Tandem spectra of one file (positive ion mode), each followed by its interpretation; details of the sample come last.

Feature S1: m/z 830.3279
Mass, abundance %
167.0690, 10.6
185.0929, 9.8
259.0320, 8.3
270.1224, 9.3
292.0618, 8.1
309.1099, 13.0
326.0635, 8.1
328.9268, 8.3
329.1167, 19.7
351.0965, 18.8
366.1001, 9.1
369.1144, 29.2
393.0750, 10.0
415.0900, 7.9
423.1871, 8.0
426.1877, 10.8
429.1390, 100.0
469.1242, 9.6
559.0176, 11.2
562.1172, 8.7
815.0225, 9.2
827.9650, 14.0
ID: Ion formula C34H56NO22+; adduct and structure open. This ion alone may not settle the call. It comes off at 156 s.
Peaks: 329.1167 C22H17O3+; 369.1144 C27H15NO+•; 393.0750 C25H13O5+; 423.1871 C18H31O11+; 426.1877 C21H30O9+•; 429.1390 C19H25O11+

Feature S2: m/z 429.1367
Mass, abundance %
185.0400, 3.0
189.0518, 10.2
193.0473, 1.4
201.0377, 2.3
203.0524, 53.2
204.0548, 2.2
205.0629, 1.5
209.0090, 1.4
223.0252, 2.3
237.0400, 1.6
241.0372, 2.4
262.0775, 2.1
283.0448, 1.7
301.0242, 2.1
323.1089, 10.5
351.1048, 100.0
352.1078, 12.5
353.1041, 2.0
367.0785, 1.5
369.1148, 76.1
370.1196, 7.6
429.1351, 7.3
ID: 8-O-acetylharpagide, C17H26O11, [M+Na]+, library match (level 2). SMILES C1=CC2(O)C(O)CC(C)(OC(C)=O)C2C(OC2OC(CO)C(O)C(O)C2O)O1 A positional isomer or stereoisomer could give the same spectrum. Belongs to Prenol lipids. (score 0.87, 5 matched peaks). It comes off at 162 s.
Peaks: 189.0518 C9H10NaO3+; 203.0524 C6H12NaO6+; 351.1048 C15H20NaO8+ (loss of C2H6O3); 369.1148 C15H22NaO9+ (loss of C2H4O2); 429.1351 C17H26NaO11+ (precursor)

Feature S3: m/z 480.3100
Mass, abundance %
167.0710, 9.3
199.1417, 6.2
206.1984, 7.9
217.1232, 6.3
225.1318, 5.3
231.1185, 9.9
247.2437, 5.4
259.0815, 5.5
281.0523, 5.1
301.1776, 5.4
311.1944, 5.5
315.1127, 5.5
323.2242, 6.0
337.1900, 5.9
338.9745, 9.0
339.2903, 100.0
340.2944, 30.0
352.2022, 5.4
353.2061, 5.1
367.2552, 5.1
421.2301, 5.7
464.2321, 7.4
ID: Level 3: LPE 18:1 | C23H46NO7P | [M+H]+. It comes off at 393 s.
Peaks: 167.0710 C9H11O3+; 301.1776 C12H30O6P+; 339.2903 C21H39O3+

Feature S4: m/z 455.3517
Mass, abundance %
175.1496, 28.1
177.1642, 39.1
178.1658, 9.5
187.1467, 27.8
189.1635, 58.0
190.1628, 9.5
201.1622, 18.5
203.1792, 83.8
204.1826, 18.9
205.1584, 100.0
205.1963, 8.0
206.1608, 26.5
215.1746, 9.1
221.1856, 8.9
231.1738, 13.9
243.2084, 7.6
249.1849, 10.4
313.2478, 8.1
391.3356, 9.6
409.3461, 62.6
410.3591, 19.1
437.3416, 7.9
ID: Ion formula C30H47O3+; adduct and structure open. Likely class: Prenol lipids. It comes off at 404 s.
Peaks: 177.1642 C13H21+; 189.1635 C14H21+; 203.1792 C15H23+; 205.1584 C14H21O+; 231.1738 C16H23O+; 249.1849 C16H25O2+; 391.3356 C29H43+ (loss of CH2O2 + H2O); 409.3461 C29H45O+ (loss of CH2O2); 437.3416 C30H45O2+ (loss of H2O)

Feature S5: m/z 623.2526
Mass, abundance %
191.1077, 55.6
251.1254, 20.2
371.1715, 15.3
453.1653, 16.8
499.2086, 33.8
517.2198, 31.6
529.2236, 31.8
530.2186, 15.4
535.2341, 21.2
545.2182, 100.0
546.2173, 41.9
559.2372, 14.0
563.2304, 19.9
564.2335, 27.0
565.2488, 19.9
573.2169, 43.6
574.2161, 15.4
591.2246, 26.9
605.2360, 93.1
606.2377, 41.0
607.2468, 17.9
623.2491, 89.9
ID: Likely formula C35H34N4O7 ([M+H]+, ion C35H35N4O7+). Likely class: Tetrapyrroles and derivatives. It comes off at 436 s.
Peaks: 251.1254 C12H17N3O3+•; 371.1715 C19H23N4O4+; 453.1653 C24H25N2O7+; 530.2186 C31H32NO7+ (loss of C4H3N3); 535.2341 C32H31N4O4+ (loss of C3H4O3); 545.2182 C33H29N4O4+ (loss of C2H6O3); 563.2304 C33H31N4O5+ (loss of C2H4O2); 564.2335 C33H32N4O5+•; 591.2246 C34H31N4O6+ (loss of CH4O); 605.2360 C35H33N4O6+ (loss of H2O); 623.2491 C35H35N4O7+ (precursor)

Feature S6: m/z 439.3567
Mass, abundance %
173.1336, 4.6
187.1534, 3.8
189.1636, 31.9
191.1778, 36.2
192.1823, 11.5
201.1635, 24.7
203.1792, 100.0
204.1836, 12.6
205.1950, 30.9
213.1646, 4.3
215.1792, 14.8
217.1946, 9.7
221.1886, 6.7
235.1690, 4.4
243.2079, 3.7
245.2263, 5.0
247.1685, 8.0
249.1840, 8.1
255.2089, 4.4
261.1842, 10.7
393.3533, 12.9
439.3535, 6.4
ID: Ion formula C30H47O2+; adduct and structure open. Likely class: Prenol lipids. It comes off at 472 s.
Peaks: 189.1636 C14H21+; 201.1635 C15H21+; 203.1792 C15H23+; 205.1950 C15H25+; 213.1646 C16H21+; 215.1792 C16H23+; 217.1946 C16H25+; 235.1690 C15H23O2+; 245.2263 C18H29+; 247.1685 C16H23O2+; 249.1840 C16H25O2+; 261.1842 C17H25O2+; 439.3535 C30H47O2+ (precursor)

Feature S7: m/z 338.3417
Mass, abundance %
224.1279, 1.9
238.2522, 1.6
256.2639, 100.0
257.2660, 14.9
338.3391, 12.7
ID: Likely formula C22H43NO ([M+H]+, ion C22H44NO+). It comes off at 546 s.
Possible structures for C22H43NO [M+H]+ (probability): N-cyclohexylhexadecanamide, CCCCCCCCCCCCCCCC(=O)NC1CCCCC1 (0.34); other (0.66)
Peaks: 256.2639 C16H34NO+ (loss of C6H10); 338.3391 C22H44NO+ (precursor)

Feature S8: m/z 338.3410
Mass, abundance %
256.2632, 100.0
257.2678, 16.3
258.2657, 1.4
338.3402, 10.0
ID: Ion formula C22H44NO+; adduct and structure open. It comes off at 547 s.
Possible structures for C22H43NO [M+H]+ (probability): N-cyclohexylhexadecanamide, CCCCCCCCCCCCCCCC(=O)NC1CCCCC1 (0.26); other (0.74)
Peaks: 256.2632 C16H34NO+ (loss of C6H10); 338.3402 C22H44NO+ (precursor)

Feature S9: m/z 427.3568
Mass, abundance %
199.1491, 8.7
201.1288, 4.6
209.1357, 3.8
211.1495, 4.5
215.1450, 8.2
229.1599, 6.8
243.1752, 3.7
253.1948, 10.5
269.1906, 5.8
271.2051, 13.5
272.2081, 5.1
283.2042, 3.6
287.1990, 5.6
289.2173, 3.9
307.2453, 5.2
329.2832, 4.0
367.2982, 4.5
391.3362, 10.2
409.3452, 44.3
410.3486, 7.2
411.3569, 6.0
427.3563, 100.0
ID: Ion formula C29H47O2+; adduct and structure open. Likely class: Steroids and steroid derivatives. It comes off at 559 s.
Peaks: 243.1752 C17H23O+; 253.1948 C19H25+; 269.1906 C19H25O+; 271.2051 C19H27O+; 283.2042 C20H27O+; 287.1990 C19H27O2+; 289.2173 C19H29O2+; 329.2832 C23H37O+ (loss of C6H10O); 367.2982 C26H39O+ (loss of C3H8O); 391.3362 C29H43+ (loss of 2 H2O); 409.3452 C29H45O+ (loss of H2O); 427.3563 C29H47O2+ (precursor)

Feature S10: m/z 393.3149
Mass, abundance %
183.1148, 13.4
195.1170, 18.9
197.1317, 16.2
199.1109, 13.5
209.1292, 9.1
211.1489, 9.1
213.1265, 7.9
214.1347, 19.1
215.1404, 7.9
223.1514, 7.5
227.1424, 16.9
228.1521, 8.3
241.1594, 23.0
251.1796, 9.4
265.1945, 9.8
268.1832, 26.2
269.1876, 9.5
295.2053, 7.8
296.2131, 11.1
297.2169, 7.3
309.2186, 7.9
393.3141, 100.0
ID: Tentative composition C28H41O+. It comes off at 577 s.
Peaks: 195.1170 C15H15+; 197.1317 C15H17+; 199.1109 C14H15O+; 211.1489 C16H19+; 213.1265 C15H17O+; 214.1347 C15H18O+•; 227.1424 C16H19O+; 241.1594 C17H21O+; 251.1796 C19H23+; 265.1945 C20H25+; 268.1832 C19H24O+•; 295.2053 C21H27O+ (loss of C7H14); 296.2131 C21H28O+•; 393.3141 C28H41O+ (precursor)

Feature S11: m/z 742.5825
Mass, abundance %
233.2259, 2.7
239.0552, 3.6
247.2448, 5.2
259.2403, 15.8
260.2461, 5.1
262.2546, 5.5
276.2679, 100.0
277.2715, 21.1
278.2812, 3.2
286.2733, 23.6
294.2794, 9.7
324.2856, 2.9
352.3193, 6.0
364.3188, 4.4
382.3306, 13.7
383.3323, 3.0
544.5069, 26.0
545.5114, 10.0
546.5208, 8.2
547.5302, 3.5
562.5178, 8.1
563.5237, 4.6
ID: [M+H]+ of HexCer 36:2;O3, C42H79NO9. It comes off at 597 s.
Peaks: 276.2679 C19H34N+; 286.2733 C17H36NO2+; 294.2794 C19H36NO+; 352.3193 C22H42NO2+; 382.3306 C23H44NO3+; 544.5069 C36H66NO2+; 562.5178 C36H68NO3+

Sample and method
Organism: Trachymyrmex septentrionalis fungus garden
Mass spectrometer: maXis
Method: C18 reversed phase, ESI, maXis Q-TOF
Extract: dichloromethane/methanol
Material: fungus garden
Study: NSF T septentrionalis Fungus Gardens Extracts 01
